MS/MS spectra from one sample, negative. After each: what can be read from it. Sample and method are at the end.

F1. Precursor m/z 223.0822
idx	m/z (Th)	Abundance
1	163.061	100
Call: Composition C8H15O7-; not identified further. (p = 0.98). tR 8.1 min. Collision energy 35.
Peaks:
  163.061 C6H11O5- (loss of C2H4O2)

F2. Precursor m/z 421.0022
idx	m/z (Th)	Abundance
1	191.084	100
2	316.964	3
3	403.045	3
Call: C15H13BrF3N2O4- fits the precursor and fragments; [M-H]- of C15H14BrF3N2O4. Structure not assigned. tR 16.5 min. Collision energy 35.

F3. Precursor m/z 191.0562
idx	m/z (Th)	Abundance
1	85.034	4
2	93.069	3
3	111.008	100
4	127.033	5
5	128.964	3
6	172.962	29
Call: Composition C7H11O6-; not identified further. (p = 0.94). tR 17.4 min. Collision energy 35.
Possible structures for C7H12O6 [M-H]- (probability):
  2,4,5,6-tetrahydroxy-3-oxoheptanal, CC(O)C(O)C(O)C(=O)C(O)C=O: 10%
  3,4-dihydroxy-6-(hydroxymethyl)-5-methoxyoxan-2-one, COC1C(CO)OC(=O)C(O)C1O: 7%
  O=COC1C(CO)OCC(O)C1O: 5%
  something else: 78%
Peaks:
  111.008 C5H3O3- (loss of C2H8O3)

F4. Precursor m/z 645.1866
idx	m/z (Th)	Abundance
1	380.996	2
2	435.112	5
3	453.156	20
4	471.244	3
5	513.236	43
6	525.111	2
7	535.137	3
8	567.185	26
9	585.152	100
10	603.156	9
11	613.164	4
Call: Level 4: C32H33F3N2O7S | [M-H]-. tR 25.5 min. Collision energy 35.
Peaks:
  585.152 C29H27F2N2O7S- (loss of C3H5F)
  567.185 C31H32FO7S- (loss of CF2N2)
  513.236 C29H32F3N2O3-

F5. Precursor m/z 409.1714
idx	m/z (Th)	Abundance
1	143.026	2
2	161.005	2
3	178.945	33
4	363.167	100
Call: Composition C17H29O11-; not identified further. (p = 0.97). tR 28.1 min. Collision energy 35.
Peaks:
  363.167 C16H27O9- (loss of CH2O2)

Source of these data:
Listed for the study as a whole: Petroselinum crispum, blank sample
Acquired on: LTQ-FT (Thermo Fisher Scientific)
Sample metadata: organism: Petroselinum crispum; cultivar: Paramount; treatment: greenhouse grown; tissue: shoot
Study: LC-MS analysis of parsley
Repository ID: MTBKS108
